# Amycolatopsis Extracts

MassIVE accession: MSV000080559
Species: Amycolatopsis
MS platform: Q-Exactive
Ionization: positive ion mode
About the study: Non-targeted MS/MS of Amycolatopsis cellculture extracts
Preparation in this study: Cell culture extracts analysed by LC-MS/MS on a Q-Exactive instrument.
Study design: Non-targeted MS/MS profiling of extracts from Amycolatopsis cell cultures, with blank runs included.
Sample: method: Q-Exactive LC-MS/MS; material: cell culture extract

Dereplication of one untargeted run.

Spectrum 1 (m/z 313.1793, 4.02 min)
[(313.1792,10000) "C20H25O3+ (precursor)";(159.0807,6025) "C11H11O+";(185.0964,1777) "C13H13O+";(267.1742,808) "C19H23O+ (CH2O2 lost)";(157.1015,383) "C12H13+";(252.1510,383);(145.0648,321) "C10H9O+";(197.0955,284) "C14H13O+"]
Result: Composition C20H25O3+; not identified further. Likely class: Prenol lipids. Estimated probability 1.00.

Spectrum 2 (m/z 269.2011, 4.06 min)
[(226.1469,10000) "C15H18N2+•";(211.1233,3184) "C14H15N2+ (C4H10 lost)";(269.2006,1018) "C18H25N2+ (precursor)"]
Result: C18H25N2+; most likely C18H24N2 as [M+H]+. No structure assigned. Estimated probability 1.00.
Chance of each structure for C18H24N2 [M+H]+: 4-N-phenyl-1-N,4-N-di(propan-2-yl)benzene-1,4-diamine, CC(C)Nc1ccc(N(c2ccccc2)C(C)C)cc1 0.12; N-propan-2-yl-4-[4-(propan-2-ylamino)phenyl]aniline, CC(C)Nc1ccc(-c2ccc(NC(C)C)cc2)cc1 0.03; something else 0.85

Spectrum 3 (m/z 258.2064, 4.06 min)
[(240.1961,10000) "C14H26NO2+ (H2O lost)";(194.1905,2155) "C13H24N+ (CH2O2 + H2O lost)";(95.0857,1061) "C7H11+";(177.1639,1047) "C13H21+ (CH7NO3 lost)";(121.1013,786) "C9H13+";(81.0702,531) "C6H9+";(97.1013,529) "C7H13+";(222.1855,523) "C14H24NO+ (2 H2O lost)";(195.1748,455) "C13H23O+ (CH5NO2 lost)";(83.0857,443) "C6H11+";(212.2012,439) "C13H26NO+ (CH2O2 lost)";(138.1279,428) "C9H16N+";(240.2669,402)]
Result: C14H28NO3+; most likely C14H27NO3 as [M+H]+. No structure assigned. Estimated probability 1.00.
Chance of each structure for C14H27NO3 [M+H]+: 14-amino-14-oxotetradecanoic acid, NC(=O)CCCCCCCCCCCCC(=O)O (in silico) 0.12; 14-amino-7-oxotetradecanoic acid, NCCCCCCCC(=O)CCCCCC(=O)O 0.06; something else 0.82

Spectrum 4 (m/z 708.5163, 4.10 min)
[(567.4996,10000) "C35H67O5+";(95.0856,1327) "C7H11+";(364.1893,1240);(83.0858,963) "C6H11+";(97.1014,769) "C7H13+";(85.1014,760) "C6H13+";(81.0701,759) "C6H9+";(327.2898,591) "C20H39O3+"]
Result: Lipid PE 32:0;O (C37H74NO9P, [M+H]+); chains and positions are not fixed. Estimated probability 0.95.

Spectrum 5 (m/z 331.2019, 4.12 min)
[(313.1908,10000) "C19H25N2O2+ (H2O lost)";(331.2018,3992) "C19H27N2O3+ (precursor)";(285.1962,3394) "C18H25N2O+ (CH2O2 lost)"]
Result: C19H27N2O3+; most likely C19H26N2O3 as [M+H]+. No structure assigned. Estimated probability 0.91.

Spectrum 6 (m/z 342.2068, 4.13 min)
[(171.0807,10000) "C12H11O+";(149.0965,8394) "C10H13O+";(121.1015,5391) "C9H13+";(307.1699,3535) "C21H23O2+ (H2O + NH3 lost)";(93.0700,3203) "C7H9+";(166.1230,2874) "C10H16NO+";(301.0757,2383);(197.0965,2363) "C14H13O+";(279.1737,2346) "C20H23O+ (CH5NO2 lost)";(211.1120,1949) "C15H15O+";(209.0970,1768) "C15H13O+";(324.1951,892) "C21H26NO2+ (H2O lost)";(297.1848,452) "C20H25O2+ (CH3NO lost)";(223.1118,440) "C16H15O+"]
Result: Composition C21H28NO3+; not identified further. Estimated probability 0.98.

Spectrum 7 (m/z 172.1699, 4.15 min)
[(172.1698,10000) "C10H22NO+ (precursor)";(116.1072,1488) "C6H14NO+ (C4H8 lost)";(130.1592,1448) "C8H20N+ (C2H2O lost)";(148.9772,356);(130.9665,205);(125.9611,78)]
Result: C10H22NO+; most likely C10H21NO as [M+H]+. No structure assigned. Likely class: Carboxylic acids and derivatives. Estimated probability 0.97.
Chance of each structure for C10H21NO [M+H]+: N,N-Dibutylacetamide, CCCCN(CCCC)C(C)=O 0.17; something else 0.83

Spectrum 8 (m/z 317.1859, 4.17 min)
[(271.1442,10000) "C16H19N2O2+ (C2H6O lost)";(299.2115,7879);(285.1597,7144) "C17H21N2O2+ (CH4O lost)";(317.1853,7144) "C18H25N2O3+ (precursor)";(243.1498,2858) "C15H19N2O+ (C3H6O2 lost)";(257.1651,2391) "C16H21N2O+ (*c1cnc2cc(N(CC)CC)c(CCC)cc2c1O)";(257.1287,1773) "C15H17N2O2+ (C3H8O lost)";(173.0711,1239) "C10H9N2O+";(271.2050,935);(161.0710,739) "C9H9N2O+";(275.1386,401) "C15H19N2O3+ (C3H6 lost)"]
Result: [M+H]+ of C18H24N2O3: Amquinate, CCCc1cc2c(O)c(C(=O)OC)cnc2cc1N(CC)CC. Estimated probability 0.93.
Chance of each structure for C18H24N2O3 [M+H]+: Amquinate, CCCc1cc2c(O)c(C(=O)OC)cnc2cc1N(CC)CC 0.93; something else 0.07

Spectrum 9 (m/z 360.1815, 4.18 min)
[(343.1545,10000) "C20H23O5+ (NH3 lost)";(166.0866,9507) "C9H12NO2+";(139.0391,7246) "C7H7O3+";(234.1490,6279) "C14H20NO2+";(149.0600,4961) "C9H9O2+";(217.1228,4182) "C14H17O2+";(218.1307,1904) "C14H18O2+•";(178.0872,1724) "C10H12NO2+";(175.0755,822) "C11H11O2+";(360.1818,800) "C20H26NO5+ (precursor)";(286.0835,771);(258.0883,734);(343.2293,635);(195.1017,634) "C11H15O3+"]
Result: Best ion formula, uncertain: C20H26NO5+. Estimated probability 0.89.

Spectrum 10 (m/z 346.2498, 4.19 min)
[(311.2115,10000) "C20H27N2O+ (H2O + NH3 lost)";(312.1955,6602);(120.0446,6392) "C7H6NO+";(329.2225,6274) "C20H29N2O2+ (NH3 lost)";(210.1855,6074) "C13H24NO+";(346.2491,4456) "C20H32N3O2+ (precursor)";(137.0711,2013) "C7H9N2O+";(284.2007,728) "C19H26NO+ (CH6N2O lost)";(158.0604,724) "C10H8NO+";(174.0551,641) "C10H8NO2+";(146.0600,571) "C9H8NO+";(180.1754,438) "C12H22N+"]
Result: Composition C20H32N3O2+; not identified further. Estimated probability 0.96.

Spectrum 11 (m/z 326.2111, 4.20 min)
[(171.0807,10000) "C12H11O+";(211.1121,4746) "C15H15O+";(309.1847,2666) "C21H25O2+ (NH3 lost)";(281.1896,1707) "C20H25O+ (CH3NO lost)";(197.0964,1130) "C14H13O+";(168.1387,686) "C10H18NO+";(225.1281,576) "C16H17O+";(291.1747,449) "C21H23O+ (H2O + NH3 lost)"]
Result: Composition C21H28NO2+; not identified further. Likely class: Naphthalenes. Estimated probability 0.97.

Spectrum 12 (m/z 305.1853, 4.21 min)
[(288.1593,10000) "C17H22NO3+ (NH3 lost)";(256.1334,5610) "C16H18NO2+ (CH7NO lost)";(305.1856,4021) "C17H25N2O3+ (precursor)";(158.0603,2708) "C10H8NO+";(228.1388,2031) "C15H18NO+ (C2H7NO2 lost)";(238.1231,1031) "C16H16NO+ (CH9NO2 lost)";(287.2004,901);(120.0446,690) "C7H6NO+";(146.0598,612) "C9H8NO+";(95.0856,540) "C7H11+";(146.0238,459);(178.0497,458) "C9H8NO3+";(109.1013,446) "C8H13+"]
Result: C17H25N2O3+; most likely C17H24N2O3 as [M+H]+. No structure assigned. Estimated probability 0.72.

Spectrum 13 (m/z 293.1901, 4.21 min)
[(293.1910,10000) "C21H25O+ (precursor)";(171.0805,4036) "C12H11O+";(121.1014,4026) "C9H13+";(219.1173,3816) "C17H15+ (C4H10O lost)";(211.1120,3555) "C15H15O+ (C6H10 lost)";(223.1121,2749) "C16H15O+ (C5H10 lost)";(185.0967,2170) "C13H13O+";(275.1797,1801) "C21H23+ (H2O lost)";(209.0963,1738) "C15H13O+ (C6H12 lost)";(197.0970,1637) "C14H13O+ (C7H12 lost)";(107.0855,1627) "C8H11+";(93.0700,1614) "C7H9+";(81.0703,1550) "C6H9+";(135.1170,1530) "C10H15+";(91.0543,1320) "C7H7+";(237.1277,1248) "C17H17O+ (C4H8 lost)";(109.1013,1213) "C8H13+";(193.1016,1002) "C15H13+"]
Result: Best ion formula, uncertain: C21H25O+. Estimated probability 0.85.

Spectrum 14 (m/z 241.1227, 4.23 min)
[(171.0807,10000) "C12H11O+ (C4H6O lost)";(241.1226,5288) "C16H17O2+ (precursor)";(223.1126,1024) "C16H15O+ (H2O lost)";(213.1278,872) "C15H17O+ (CO lost)"]
Result: Composition C16H17O2+; not identified further. Estimated probability 1.00.

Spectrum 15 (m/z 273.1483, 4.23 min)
[(171.0807,10000) "C12H11O+";(241.1227,9351) "C16H17O2+ (CH4O lost)";(223.1121,1152) "C16H15O+ (CH6O2 lost)";(213.1279,1100) "C15H17O+ (C2H4O2 lost)"]
Result: Composition C17H21O3+; not identified further. Estimated probability 0.99.

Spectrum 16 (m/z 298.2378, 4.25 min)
[(210.2220,10000) "C14H28N+ (C3H4O3 lost)";(252.2323,3118) "C16H30NO+ (CH2O2 lost)";(256.2276,2705) "C15H30NO2+ (C2H2O lost)";(81.0702,1229) "C6H9+";(97.1010,1182) "C7H13+";(95.0856,939) "C7H11+";(109.1016,717) "C8H13+";(111.1172,714) "C8H15+"]
Result: C17H32NO3+; most likely C17H31NO3 as [M+H]+. No structure assigned. Estimated probability 0.96.

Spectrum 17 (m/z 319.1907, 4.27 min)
[(273.1844,10000) "C18H25O2+ (CH2O2 lost)";(319.1897,6396) "C19H27O4+ (precursor)";(95.0858,3467) "C7H11+";(227.1798,3420) "C17H23+ (C2H4O4 lost)";(255.1742,3281) "C18H23O+ (CH2O2 + H2O lost)";(301.1799,1077) "C19H25O3+ (H2O lost)";(147.1172,929) "C11H15+";(145.1014,658) "C11H13+";(81.0702,626) "C6H9+";(93.0700,547) "C7H9+";(105.0331,544) "C7H5O+";(105.0699,541) "C8H9+";(227.1102,538);(245.1902,505) "C17H25O+ (C2H2O3 lost)";(109.1011,477) "C8H13+";(241.1576,441) "C17H21O+ (C2H6O3 lost)";(108.0188,404)]
Result: C19H27O4+; most likely C19H26O4 as [M+H]+. No structure assigned. Estimated probability 0.89.

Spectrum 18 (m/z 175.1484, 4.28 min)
[(175.1484,10000) "C13H19+ (precursor)";(93.0700,1223) "C7H9+ (C6H10 lost)";(133.1013,1212) "C10H13+ (C3H6 lost)";(81.0701,922) "C6H9+ (C7H10 lost)";(95.0857,856) "C7H11+ (C6H8 lost)";(147.1170,551) "C11H15+ (C2H4 lost)";(79.0545,540) "C6H7+ (C7H12 lost)";(119.0857,467) "C9H11+ (C4H8 lost)";(107.0856,370) "C8H11+ (C5H8 lost)";(91.0543,331) "C7H7+ (C6H12 lost)";(105.0700,327) "C8H9+ (C5H10 lost)";(121.1014,250) "C9H13+ (C4H6 lost)";(109.1014,132) "C8H13+ (C5H6 lost)";(173.1333,123);(131.0857,86) "C10H11+ (C3H8 lost)";(97.1014,80) "C7H13+ (C6H6 lost)"]
Result: Composition C13H19+; not identified further. Estimated probability 1.00.

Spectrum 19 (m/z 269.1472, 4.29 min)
[(269.1475,10000) "C11H22N2NaO4+ (precursor)";(131.0495,3096) "C9H7O+";(251.2005,2661);(121.0650,1918) "C8H9O+";(95.0859,1685) "C7H11+";(81.0703,1371) "C6H9+";(109.1013,1071) "C8H13+";(233.1901,854);(147.1168,798) "C11H15+";(253.9975,796);(85.0649,759) "C5H9O+";(121.1009,753) "C9H13+";(133.1014,748) "C10H13+";(251.1649,441);(233.0967,425);(215.1807,399);(182.0955,377);(149.1328,376)]
Result: Composition C11H22N2NaO4+; not identified further. This ion alone may not settle the call. Estimated probability 0.92.

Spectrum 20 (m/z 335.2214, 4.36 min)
[(271.2057,10000) "C19H27O+ (CH2O2 + H2O lost)";(289.2158,7427) "C19H29O2+ (CH2O2 lost)";(219.1022,3672) "C13H15O3+";(173.0969,1730) "C12H13O+";(201.1635,1512) "C15H21+";(335.2256,1290) "C20H31O4+ (precursor)";(215.1433,1288) "C15H19O+";(229.1595,1243) "C16H21O+";(243.2106,1059) "C18H27+ (C2H4O4 lost)";(109.1013,1027) "C8H13+";(147.1172,1019) "C11H15+";(317.2090,905);(121.1014,903) "C9H13+";(253.1951,851) "C19H25+ (CH6O4 lost)";(123.1170,801) "C9H15+";(299.2003,718) "C20H27O2+ (2 H2O lost)";(294.2043,712);(145.1014,681) "C11H13+"]
Result: C20H31O4+; most likely C20H30O4 as [M+H]+. No structure assigned. Estimated probability 0.85.

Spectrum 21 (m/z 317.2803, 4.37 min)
[(254.2116,10000) "C15H28NO2+ (C2H9NO lost)";(256.2636,4888) "C16H34NO+ (CH3NO2 lost)";(317.2802,4351) "C17H37N2O3+ (precursor)";(230.2483,843) "C14H32NO+ (C3H5NO2 lost)";(88.0395,835) "C3H6NO2+";(271.2067,581)]
Result: Composition C17H37N2O3+; not identified further. Estimated probability 0.94.

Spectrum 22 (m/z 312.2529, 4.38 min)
[(249.1849,10000) "C16H25O2+ (C2H9NO lost)";(224.2377,7085) "C15H30N+ (C3H4O3 lost)";(277.2161,6719) "C18H29O2+ (H2O + NH3 lost)";(295.2265,3499) "C18H31O3+ (NH3 lost)";(266.2484,2239) "C17H32NO+ (CH2O2 lost)";(165.1274,2135) "C11H17O+";(270.2429,1973) "C16H32NO2+ (C2H2O lost)";(294.2422,1876) "C18H32NO2+ (H2O lost)";(109.1015,1197) "C8H13+";(95.0856,1145) "C7H11+";(189.1638,1130);(113.0961,1119) "C7H13O+";(267.1956,1082) "C16H27O3+ (C2H7N lost)";(133.1014,1077) "C10H13+";(81.0702,998) "C6H9+";(121.1014,987) "C9H13+";(221.1902,902) "C15H25O+ (C3H9NO2 lost)";(107.0858,874) "C8H11+"]
Result: Composition C18H34NO3+; not identified further. Estimated probability 0.98.
Chance of each structure for C18H33NO3 [M+H]+: CCCCCCC=CCCCCCCC(NC(C)=O)C(=O)O (in silico) 0.18; something else 0.82

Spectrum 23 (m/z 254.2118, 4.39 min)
[(254.2120,10000) "C15H28NO2+ (precursor)";(208.2064,3184) "C14H26N+ (CH2O2 lost)";(95.0858,2646) "C7H11+";(121.1015,1744) "C9H13+";(109.1013,1616) "C8H13+";(191.1792,1465) "C14H23+ (CH5NO2 lost)";(135.1169,1426) "C10H15+";(81.0702,1423) "C6H9+";(83.0859,1003) "C6H11+";(152.1435,956) "C10H18N+";(226.2167,952) "C14H28NO+ (CO lost)";(236.2022,935) "C15H26NO+ (H2O lost)";(138.1279,919) "C9H16N+";(97.1014,750) "C7H13+";(117.0700,734) "C9H9+";(93.0701,709) "C7H9+";(124.1124,707) "C8H14N+";(209.1901,707) "C14H25O+ (CH3NO lost)"]
Result: Composition C15H28NO2+; not identified further. Estimated probability 0.99.

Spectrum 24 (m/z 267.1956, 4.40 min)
[(249.1851,10000) "C16H25O2+ (H2O lost)";(250.1230,3298);(267.1951,2483) "C16H27O3+ (precursor)";(98.9841,1886);(189.1636,1740) "C14H21+ (C2H6O3 lost)";(203.1798,1538) "C15H23+ (CH2O2 + H2O lost)";(95.0856,1206) "C7H11+";(163.1487,1146) "C12H19+";(221.1903,1113) "C15H25O+ (CH2O2 lost)";(121.1012,1096) "C9H13+";(133.1014,1035) "C10H13+";(147.1172,907) "C11H15+";(81.0700,486) "C6H9+";(231.1751,438) "C16H23O+ (2 H2O lost)";(109.1013,409) "C8H13+"]
Result: C16H27O3+; most likely C16H26O3 as [M+H]+. No structure assigned. Estimated probability 0.93.

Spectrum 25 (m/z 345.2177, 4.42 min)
[(327.2068,10000) "C20H27N2O2+ (H2O lost)";(345.2178,3804) "C20H29N2O3+ (precursor)";(299.2115,3679) "C19H27N2O+ (CH2O2 lost)"]
Result: C20H29N2O3+; most likely C20H28N2O3 as [M+H]+. No structure assigned. Estimated probability 0.83.

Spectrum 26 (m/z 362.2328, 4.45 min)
[(327.1956,10000) "C21H27O3+ (H2O + NH3 lost)";(127.1119,8682) "C8H15O+";(171.0806,7871) "C12H11O+";(155.1068,7705) "C9H15O2+";(223.1120,7559);(309.1843,6147) "C21H25O2+ (2 H2O + NH3 lost)";(241.1227,5767);(229.1227,2412) "C15H17O2+";(211.1121,1995);(151.1120,1919) "C10H15O+";(291.1737,1072) "C21H23O+ (H9NO3 lost)";(81.0700,1036) "C6H9+";(109.1013,977) "C8H13+";(197.0962,834) "C14H13O+";(99.0804,785) "C6H11O+";(201.0904,634) "C13H13O2+";(195.1165,591) "C15H15+";(107.0855,585) "C8H11+"]
Result: C21H32NO4+; most likely C21H28O4 as [M+NH4]+. No structure assigned. Estimated probability 0.93.

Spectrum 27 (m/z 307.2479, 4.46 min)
[(115.1119,10000) "C7H15O+";(173.1537,7876) "C10H21O2+";(117.0911,5791) "C6H13O2+";(307.2474,1764) "C16H35O5+ (precursor)";(289.2161,1370);(171.0804,810);(209.0967,792);(97.1014,717) "C7H13+";(99.0804,613) "C6H11O+";(149.0972,459) "C10H13O+";(228.7914,416);(109.1018,409) "C8H13+"]
Result: C16H35O5+; most likely C16H34O5 as [M+H]+. No structure assigned. Likely class: Organooxygen compounds. Estimated probability 0.96.

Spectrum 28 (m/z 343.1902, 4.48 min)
[(171.0806,10000) "C12H11O+";(209.0963,7578) "C15H13O+";(197.0963,3875) "C14H13O+";(325.1791,2732) "C21H25O3+ (H2O lost)";(279.1738,2258) "C20H23O+ (CH2O2 + H2O lost)";(343.1902,2144) "C21H27O4+ (precursor)";(307.1687,1747) "C21H23O2+ (2 H2O lost)";(97.0647,1661) "C6H9O+";(297.1855,1650) "C20H25O2+ (CH2O2 lost)";(97.1012,1453) "C7H13+";(211.1123,1356) "C15H15O+";(93.0701,1209) "C7H9+";(155.0856,1204) "C12H11+";(181.1014,1197) "C14H13+";(121.1013,1053) "C9H13+";(223.1121,917) "C16H15O+";(95.0857,778) "C7H11+";(125.0963,734) "C8H13O+"]
Result: Composition C21H27O4+; not identified further. Estimated probability 1.00.

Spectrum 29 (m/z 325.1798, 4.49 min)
[(325.1795,10000) "C21H25O3+ (precursor)";(197.0963,9375) "C14H13O+";(171.0807,3777) "C12H11O+";(211.1118,2693) "C15H15O+";(307.1692,1570) "C21H23O2+ (H2O lost)";(209.0962,1146) "C15H13O+";(97.0650,1086) "C6H9O+";(279.1730,922) "C20H23O+ (CH2O2 lost)";(224.1192,811);(142.1587,632);(153.0543,588) "C8H9O3+";(210.1045,586);(97.1011,582) "C7H13+";(121.1010,563) "C9H13+";(93.0699,546) "C7H9+";(83.0856,480) "C6H11+";(125.0961,442) "C8H13O+";(249.1275,438) "C18H17O+ (C3H8O2 lost)"]
Result: Composition C21H25O3+; not identified further. Estimated probability 0.99. Co-elutes with 28, which gives this ion as a fragment: possibly formed in the source.
